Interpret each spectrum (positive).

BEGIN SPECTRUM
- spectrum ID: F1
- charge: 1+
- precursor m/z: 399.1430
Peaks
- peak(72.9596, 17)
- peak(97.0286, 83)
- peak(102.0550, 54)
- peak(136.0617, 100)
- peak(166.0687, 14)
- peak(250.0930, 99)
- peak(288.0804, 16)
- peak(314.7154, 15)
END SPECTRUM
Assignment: The ion is C15H23N6O5S+. Likely class: 5'-deoxyribonucleosides. RT = 10.3 min CE 35.
Fragment ions: 97.0286 = C5H5O2+ | 102.0550 = C4H8NO2+ | 136.0617 = C5H6N5+ | 166.0687 = C9H12NS+ | 250.0930 = C10H12N5O3+ | 288.0804 = C14H14N3O2S+

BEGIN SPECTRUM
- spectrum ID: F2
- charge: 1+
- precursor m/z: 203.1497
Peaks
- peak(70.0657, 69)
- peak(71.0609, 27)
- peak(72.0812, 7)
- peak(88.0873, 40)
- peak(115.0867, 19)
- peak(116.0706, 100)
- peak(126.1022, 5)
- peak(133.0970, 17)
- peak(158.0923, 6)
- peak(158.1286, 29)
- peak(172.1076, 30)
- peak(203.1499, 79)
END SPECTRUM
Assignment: C8H18N4O2, seen as [M+H]+. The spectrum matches Symmetric dimethylarginine, C(N)(CCCNC(=NC)NC)C(=O)O (MSI level 2). Could also be N,N-dimethylarginine (CN(C)C(=N)NCCCC(N)C(=O)O). RT = 10.9 min CE 35.
Fragment ions: 70.0657 = C4H8N+ | 71.0609 = C3H7N2+ | 72.0812 = C4H10N+ | 88.0873 = C3H10N3+ | 115.0867 = C5H11N2O+ | 116.0706 = C5H10NO2+ | 126.1022 = C6H12N3+ | 133.0970 = C5H13N2O2+ | 158.1286 = C7H16N3O+ | 172.1076 = C7H14N3O2+ | 203.1499 = precursor

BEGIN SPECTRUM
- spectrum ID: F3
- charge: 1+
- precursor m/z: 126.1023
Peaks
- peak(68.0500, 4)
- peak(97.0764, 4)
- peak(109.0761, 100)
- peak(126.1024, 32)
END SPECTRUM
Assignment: The ion is C6H12N3+. RT = 10.9 min CE 35.
Fragment ions: 68.0500 = C4H6N+ | 97.0764 = C5H9N2+ | 109.0761 = C6H9N2+ | 126.1024 = precursor

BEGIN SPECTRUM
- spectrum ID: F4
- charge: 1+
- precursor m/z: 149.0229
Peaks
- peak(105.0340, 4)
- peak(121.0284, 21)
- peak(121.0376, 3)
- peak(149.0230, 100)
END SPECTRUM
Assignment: The ion is C8H5O3+. RT = 10.9 min CE 35.
Fragment ions: 105.0340 = C7H5O+ | 121.0284 = C7H5O2+ | 149.0230 = precursor

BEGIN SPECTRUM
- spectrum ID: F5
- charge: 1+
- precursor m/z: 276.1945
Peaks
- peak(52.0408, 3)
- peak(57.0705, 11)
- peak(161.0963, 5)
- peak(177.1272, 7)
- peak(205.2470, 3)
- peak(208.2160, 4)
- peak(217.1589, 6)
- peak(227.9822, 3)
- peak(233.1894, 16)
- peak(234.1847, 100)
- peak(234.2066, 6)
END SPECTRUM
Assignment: The ion is C17H26NO2+. RT = 11.1 min CE 35.
Fragment ions: 57.0705 = C4H9+ | 161.0963 = C11H13O+ | 177.1272 = C12H17O+ | 217.1589 = C15H21O+ | 233.1894 = C16H25O+ | 234.1847 = C15H24NO+
Possible structures for C17H25NO2 [M+H]+ (probability): 0.10 CC(C)(C)c1cc(C2CC(=O)N2)cc(C(C)(C)C)c1O (in silico) | 0.03 3-(3,5-ditert-butyl-2-hydroxyphenyl)prop-2-enamide, CC(C)(C)c1cc(C=CC(N)=O)c(O)c(C(C)(C)C)c1 | 0.87 other

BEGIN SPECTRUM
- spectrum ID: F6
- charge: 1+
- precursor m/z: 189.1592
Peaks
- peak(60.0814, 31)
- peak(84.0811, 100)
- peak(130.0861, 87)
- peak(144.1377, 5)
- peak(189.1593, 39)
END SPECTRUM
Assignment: The ion is C9H21N2O2+. RT = 11.6 min CE 35.
Fragment ions: 60.0814 = C3H10N+ | 84.0811 = C5H10N+ | 130.0861 = C6H12NO2+ | 144.1377 = C8H18NO+ | 189.1593 = precursor

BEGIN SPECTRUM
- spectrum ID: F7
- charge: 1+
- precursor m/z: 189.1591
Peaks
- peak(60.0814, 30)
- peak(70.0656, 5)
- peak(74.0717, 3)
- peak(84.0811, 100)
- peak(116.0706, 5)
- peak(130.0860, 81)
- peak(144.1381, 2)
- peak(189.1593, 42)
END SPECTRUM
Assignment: The ion is C9H21N2O2+. RT = 12.0 min CE 35.
Fragment ions: 60.0814 = C3H10N+ | 70.0656 = C4H8N+ | 84.0811 = C5H10N+ | 116.0706 = C5H10NO2+ | 130.0860 = C6H12NO2+ | 189.1593 = precursor

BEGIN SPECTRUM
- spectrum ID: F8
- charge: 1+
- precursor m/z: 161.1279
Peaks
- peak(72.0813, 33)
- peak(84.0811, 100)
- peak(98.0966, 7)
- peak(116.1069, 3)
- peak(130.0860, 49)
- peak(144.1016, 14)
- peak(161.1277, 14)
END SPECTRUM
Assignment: C7H16N2O2, seen as [M+H]+. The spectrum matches N-Methyllysine, CNCCCCC(N)C(=O)O (MSI level 2). RT = 12.1 min CE 35.
Fragment ions: 84.0811 = C5H10N+ | 98.0966 = C6H12N+ | 116.1069 = C6H14NO+ | 130.0860 = C6H12NO2+ | 144.1016 = C7H14NO2+ | 161.1277 = precursor

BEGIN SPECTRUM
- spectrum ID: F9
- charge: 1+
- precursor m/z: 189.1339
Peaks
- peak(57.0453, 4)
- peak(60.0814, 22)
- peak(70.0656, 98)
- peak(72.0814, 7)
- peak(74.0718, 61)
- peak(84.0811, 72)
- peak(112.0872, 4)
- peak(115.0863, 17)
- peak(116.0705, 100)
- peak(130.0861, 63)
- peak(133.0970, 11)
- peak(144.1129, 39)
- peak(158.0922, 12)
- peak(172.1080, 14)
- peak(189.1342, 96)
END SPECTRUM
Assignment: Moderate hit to Targinine, CNC(=N)NCCCC(N)C(=O)O; C7H16N4O2 as [M+H]+. The formula is firmer than the structure. RT = 12.2 min CE 35.
Fragment ions: 57.0453 = C2H5N2+ | 70.0656 = C4H8N+ | 72.0814 = C4H10N+ | 112.0872 = C5H10N3+ | 115.0863 = C5H11N2O+ | 116.0705 = C5H10NO2+ | 133.0970 = C5H13N2O2+ | 144.1129 = C6H14N3O+ | 158.0922 = C6H12N3O2+ | 172.1080 = C7H14N3O2+ | 189.1342 = precursor

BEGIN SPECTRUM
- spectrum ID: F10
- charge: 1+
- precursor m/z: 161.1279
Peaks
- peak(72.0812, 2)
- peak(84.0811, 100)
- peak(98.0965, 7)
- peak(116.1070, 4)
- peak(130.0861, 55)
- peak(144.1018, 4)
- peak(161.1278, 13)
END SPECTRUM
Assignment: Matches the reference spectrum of N-Methyllysine. Formula C7H16N2O2, ion [M+H]+, structure CNCCCCC(N)C(=O)O. RT = 12.5 min CE 35.
Fragment ions: 84.0811 = C5H10N+ | 98.0965 = C6H12N+ | 116.1070 = C6H14NO+ | 130.0861 = C6H12NO2+ | 144.1018 = C7H14NO2+ | 161.1278 = precursor

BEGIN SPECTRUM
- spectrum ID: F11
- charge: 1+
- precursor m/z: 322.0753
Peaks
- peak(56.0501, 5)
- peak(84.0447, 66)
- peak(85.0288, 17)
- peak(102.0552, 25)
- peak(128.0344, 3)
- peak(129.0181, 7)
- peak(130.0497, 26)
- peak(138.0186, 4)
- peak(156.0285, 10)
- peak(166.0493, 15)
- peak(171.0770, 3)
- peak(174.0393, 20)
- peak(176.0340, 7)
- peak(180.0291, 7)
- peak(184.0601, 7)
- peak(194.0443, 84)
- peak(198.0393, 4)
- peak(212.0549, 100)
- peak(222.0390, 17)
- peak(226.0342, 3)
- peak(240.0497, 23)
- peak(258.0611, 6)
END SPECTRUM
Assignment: Likely formula C11H15NO10 ([M+H]+, ion C11H16NO10+). Likely class: Carboxylic acids and derivatives. RT = 12.6 min CE 35.
Fragment ions: 56.0501 = C3H6N+ | 84.0447 = C4H6NO+ | 85.0288 = C4H5O2+ | 102.0552 = C4H8NO2+ | 129.0181 = C5H5O4+ | 130.0497 = C5H8NO3+ | 156.0285 = C6H6NO4+ | 166.0493 = C8H8NO3+ | 174.0393 = C6H8NO5+ | 176.0340 = C9H6NO3+ | 180.0291 = C8H6NO4+ | 184.0601 = C8H10NO4+ | 194.0443 = C9H8NO4+ | 212.0549 = C9H10NO5+ | 222.0390 = C10H8NO5+ | 240.0497 = C10H10NO6+ | 258.0611 = C10H12NO7+
Possible structures for C11H15NO10 [M+H]+ (probability): 0.30 O=C(O)CCC(NC(=O)CC(O)(CC(=O)O)C(=O)O)C(=O)O | 0.23 O=C(O)CCC(NC(=O)C(O)(CC(=O)O)CC(=O)O)C(=O)O | 0.05 NC(CCC(=O)O)C(=O)OC(CC(=O)O)(CC(=O)O)C(=O)O | 0.42 other

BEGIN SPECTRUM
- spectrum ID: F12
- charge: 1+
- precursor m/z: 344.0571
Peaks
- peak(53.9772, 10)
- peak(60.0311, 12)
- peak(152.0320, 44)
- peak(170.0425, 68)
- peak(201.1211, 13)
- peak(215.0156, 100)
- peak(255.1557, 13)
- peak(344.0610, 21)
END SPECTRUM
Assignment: Likely formula C11H15NO10 ([M+Na]+, ion C11H15NNaO10+). RT = 12.8 min CE 35.
Fragment ions: 152.0320 = C5H7NNaO3+ | 170.0425 = C5H9NNaO4+ | 215.0156 = C6H8NaO7+ | 344.0610 = precursor
Possible structures for C11H15NO10 [M+Na]+ (probability): 0.16 O=C(O)CCC(NC(=O)CC(O)(CC(=O)O)C(=O)O)C(=O)O | 0.05 O=C(O)CCC(NC(=O)C(O)(CC(=O)O)CC(=O)O)C(=O)O | 0.05 NC(CCC(=O)OC(CC(=O)O)(CC(=O)O)C(=O)O)C(=O)O | 0.04 NC(CCC(=O)O)C(=O)OC(CC(=O)O)(CC(=O)O)C(=O)O | 0.70 other

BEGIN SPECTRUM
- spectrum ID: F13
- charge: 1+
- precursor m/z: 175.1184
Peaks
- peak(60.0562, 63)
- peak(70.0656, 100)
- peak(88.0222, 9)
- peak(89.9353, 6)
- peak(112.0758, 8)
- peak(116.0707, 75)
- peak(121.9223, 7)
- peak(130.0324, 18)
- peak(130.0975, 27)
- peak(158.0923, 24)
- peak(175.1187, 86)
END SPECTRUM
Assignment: [M+H]+, C6H14N4O2, NC(N)=NCCCC(N)C(=O)O, Arginine [level 2]. RT = 13.2 min CE 35.
Fragment ions: 70.0656 = C4H8N+ | 116.0707 = C5H10NO2+ (piece *CCCC(N)C(=O)O) | 130.0975 = C5H12N3O+ | 158.0923 = C6H12N3O2+ | 175.1187 = precursor

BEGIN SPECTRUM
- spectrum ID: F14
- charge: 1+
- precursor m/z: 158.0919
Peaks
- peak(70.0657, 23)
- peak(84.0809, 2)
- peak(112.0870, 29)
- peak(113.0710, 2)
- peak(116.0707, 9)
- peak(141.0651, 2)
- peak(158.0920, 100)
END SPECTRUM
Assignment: The ion is C6H12N3O2+. Likely class: Carboxylic acids and derivatives. RT = 13.5 min CE 35.
Fragment ions: 70.0657 = C4H8N+ | 84.0809 = C5H10N+ | 112.0870 = C5H10N3+ | 113.0710 = C5H9N2O+ | 116.0707 = C5H10NO2+ | 141.0651 = C6H9N2O2+ | 158.0920 = precursor

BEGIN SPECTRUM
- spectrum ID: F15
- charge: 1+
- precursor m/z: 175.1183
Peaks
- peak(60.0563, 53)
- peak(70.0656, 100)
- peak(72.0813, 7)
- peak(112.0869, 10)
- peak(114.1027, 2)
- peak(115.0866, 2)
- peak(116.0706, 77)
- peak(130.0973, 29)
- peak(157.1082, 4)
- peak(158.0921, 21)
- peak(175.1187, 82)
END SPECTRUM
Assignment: Arginine, C6H14N4O2, [M+H]+, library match (level 2). SMILES C(=O)(O)C(N)CCCN=C(N)N. RT = 13.6 min CE 35.
Fragment ions: 70.0656 = C4H8N+ | 72.0813 = C4H10N+ | 112.0869 = C5H10N3+ | 114.1027 = C5H12N3+ | 115.0866 = C5H11N2O+ | 116.0706 = C5H10NO2+ (piece *CCCC(N)C(=O)O) | 130.0973 = C5H12N3O+ | 157.1082 = C6H13N4O+ | 158.0921 = C6H12N3O2+ | 175.1187 = precursor

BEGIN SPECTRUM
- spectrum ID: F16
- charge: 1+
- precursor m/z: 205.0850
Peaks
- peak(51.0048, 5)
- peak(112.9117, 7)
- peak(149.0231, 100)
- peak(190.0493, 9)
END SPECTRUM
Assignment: The ion is C12H13O3+. RT = 14.1 min CE 35.
Fragment ions: 149.0231 = C8H5O3+
Possible structures for C12H14O4 [M+H-H2O]+ (probability): 0.27 Diethyl phthalate, CCOC(=O)c1ccccc1C(=O)OCC | 0.73 other

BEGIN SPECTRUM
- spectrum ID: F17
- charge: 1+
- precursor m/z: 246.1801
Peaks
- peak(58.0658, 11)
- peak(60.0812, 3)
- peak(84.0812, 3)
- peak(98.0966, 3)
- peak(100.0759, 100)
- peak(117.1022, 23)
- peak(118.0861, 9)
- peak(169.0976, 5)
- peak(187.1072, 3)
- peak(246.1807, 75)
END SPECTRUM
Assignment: Likely formula C11H24N3O3 ([M]+, ion C11H24N3O3+). Likely class: Carboxylic acids and derivatives. RT = 14.2 min CE 35.
Fragment ions: 58.0658 = C3H8N+ | 100.0759 = C5H10NO+ | 117.1022 = C5H13N2O+ | 118.0861 = C5H12NO2+ | 169.0976 = C8H13N2O2+ | 246.1807 = precursor
Possible structures for C11H24N3O3 [M]+ (probability): 0.22 C[N+](C)(C)CC(=O)NCCCCC(N)C(=O)O | 0.12 C[N+](C)(C)CC(=O)NC(CCCCN)C(=O)O (in silico) | 0.66 other

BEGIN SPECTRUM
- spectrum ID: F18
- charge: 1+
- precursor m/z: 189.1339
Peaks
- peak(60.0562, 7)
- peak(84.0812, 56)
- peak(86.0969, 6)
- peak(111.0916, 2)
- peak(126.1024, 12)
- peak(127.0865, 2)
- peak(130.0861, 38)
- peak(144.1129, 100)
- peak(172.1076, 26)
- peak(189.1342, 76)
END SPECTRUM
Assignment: C7H16N4O2, seen as [M+H]+. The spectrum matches Homoarginine, NC(CCCCNC(=N)N)C(=O)O (MSI level 2). RT = 14.3 min CE 35.
Fragment ions: 84.0812 = C5H10N+ | 86.0969 = C5H12N+ | 111.0916 = C6H11N2+ | 126.1024 = C6H12N3+ | 127.0865 = C6H11N2O+ | 130.0861 = C6H12NO2+ (piece *CCCCC(N)C(=O)O) | 144.1129 = C6H14N3O+ | 172.1076 = C7H14N3O2+ | 189.1342 = precursor

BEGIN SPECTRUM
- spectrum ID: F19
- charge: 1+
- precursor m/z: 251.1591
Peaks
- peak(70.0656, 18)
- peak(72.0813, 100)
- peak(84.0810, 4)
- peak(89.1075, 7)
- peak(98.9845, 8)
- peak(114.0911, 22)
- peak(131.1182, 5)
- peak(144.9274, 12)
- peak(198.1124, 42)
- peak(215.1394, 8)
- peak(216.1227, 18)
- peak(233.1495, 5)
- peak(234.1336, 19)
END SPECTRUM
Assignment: Likely formula C10H22N2O5 ([M+H]+, ion C10H23N2O5+). RT = 14.5 min CE 35.
Fragment ions: 70.0656 = C4H8N+ | 72.0813 = C4H10N+ | 89.1075 = C4H13N2+ | 114.0911 = C6H12NO+ | 131.1182 = C6H15N2O+ | 198.1124 = C10H16NO3+ | 215.1394 = C10H19N2O3+ | 216.1227 = C10H18NO4+ | 233.1495 = C10H21N2O4+ | 234.1336 = C10H20NO5+
Possible structures for C10H22N2O5 [M+H]+ (probability): 0.04 NCCCCNC1C(O)OC(CO)C(O)C1O (in silico) | 0.04 NCCCCNC(C=O)C(O)C(O)C(O)CO (in silico) | 0.03 NCCCCNCC(=O)C(O)C(O)C(O)CO (in silico) | 0.89 other

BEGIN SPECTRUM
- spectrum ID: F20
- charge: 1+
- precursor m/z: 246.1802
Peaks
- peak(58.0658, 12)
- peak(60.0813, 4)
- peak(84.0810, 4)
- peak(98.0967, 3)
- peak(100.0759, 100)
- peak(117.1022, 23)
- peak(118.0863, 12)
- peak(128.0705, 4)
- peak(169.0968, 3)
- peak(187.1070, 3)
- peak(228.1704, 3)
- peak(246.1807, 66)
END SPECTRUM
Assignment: Likely formula C11H24N3O3 ([M]+, ion C11H24N3O3+). RT = 14.6 min CE 35.
Fragment ions: 58.0658 = C3H8N+ | 60.0813 = C3H10N+ | 100.0759 = C5H10NO+ | 117.1022 = C5H13N2O+ | 118.0863 = C5H12NO2+ | 246.1807 = precursor
Possible structures for C11H24N3O3 [M]+ (probability): 0.22 C[N+](C)(C)CC(=O)NCCCCC(N)C(=O)O | 0.12 C[N+](C)(C)CC(=O)NC(CCCCN)C(=O)O (in silico) | 0.66 other

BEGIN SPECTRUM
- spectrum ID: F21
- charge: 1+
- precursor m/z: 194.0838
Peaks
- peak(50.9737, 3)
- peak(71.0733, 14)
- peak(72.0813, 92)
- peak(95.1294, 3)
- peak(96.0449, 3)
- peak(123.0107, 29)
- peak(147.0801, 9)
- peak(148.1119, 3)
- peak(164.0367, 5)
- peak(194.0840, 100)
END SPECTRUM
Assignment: Ion formula probably C7H16NO3S+. RT = 14.6 min CE 35.
Fragment ions: 72.0813 = C4H10N+ | 123.0107 = C3H7O3S+ | 164.0367 = C5H10NO3S+ | 194.0840 = precursor

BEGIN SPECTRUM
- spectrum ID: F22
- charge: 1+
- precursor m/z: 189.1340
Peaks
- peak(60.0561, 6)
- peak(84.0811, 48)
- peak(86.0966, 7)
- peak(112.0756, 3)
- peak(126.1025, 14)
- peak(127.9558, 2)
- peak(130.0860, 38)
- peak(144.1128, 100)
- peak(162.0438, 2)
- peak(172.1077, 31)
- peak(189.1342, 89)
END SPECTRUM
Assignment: Putatively Homoarginine (C7H16N4O2, [M+H]+): N=C(N)NCCCCC(N)C(=O)O. RT = 15.0 min CE 35.
Fragment ions: 84.0811 = C5H10N+ | 86.0966 = C5H12N+ | 126.1025 = C6H12N3+ | 130.0860 = C6H12NO2+ (piece *CCCCC(N)C(=O)O) | 144.1128 = C6H14N3O+ | 172.1077 = C7H14N3O2+ | 189.1342 = precursor

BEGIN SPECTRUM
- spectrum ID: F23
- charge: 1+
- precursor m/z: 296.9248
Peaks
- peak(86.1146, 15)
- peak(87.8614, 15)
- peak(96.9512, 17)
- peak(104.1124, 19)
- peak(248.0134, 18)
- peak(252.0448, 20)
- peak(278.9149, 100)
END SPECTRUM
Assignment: Unassigned. RT = 15.1 min CE 35.

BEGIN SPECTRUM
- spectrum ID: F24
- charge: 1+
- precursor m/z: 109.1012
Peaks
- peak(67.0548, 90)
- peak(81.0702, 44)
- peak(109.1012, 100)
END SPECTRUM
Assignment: The ion is C8H13+. RT = 16.2 min CE 35.
Fragment ions: 67.0548 = C5H7+ | 81.0702 = C6H9+ | 109.1012 = precursor

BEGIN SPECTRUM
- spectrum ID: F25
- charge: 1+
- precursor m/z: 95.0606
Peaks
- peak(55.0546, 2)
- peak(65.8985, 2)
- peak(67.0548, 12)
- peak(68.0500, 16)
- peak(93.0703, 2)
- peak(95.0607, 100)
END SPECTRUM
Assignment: Likely formula C5H6N2 ([M+H]+, ion C5H7N2+). RT = 17.5 min CE 35.
Fragment ions: 55.0546 = C4H7+ | 68.0500 = C4H6N+ | 95.0607 = precursor
Possible structures for C5H6N2 [M+H]+ (probability): 0.37 2-methylpyrazine, Cc1cnccn1 | 0.63 other

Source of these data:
Organism: Mus musculus
Acquired on: Thermo Q Exactive Orbitrap
Study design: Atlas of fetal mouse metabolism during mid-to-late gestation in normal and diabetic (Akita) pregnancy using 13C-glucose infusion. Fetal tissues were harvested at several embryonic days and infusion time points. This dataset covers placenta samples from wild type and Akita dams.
Run details: material: placenta; genotype: wild type; method: HILIC, polarity switching, 13C-glucose tracing; chromatography: HILIC; SeQuant ZIC-HILIC (150 x 2.1mm,5um)
Project: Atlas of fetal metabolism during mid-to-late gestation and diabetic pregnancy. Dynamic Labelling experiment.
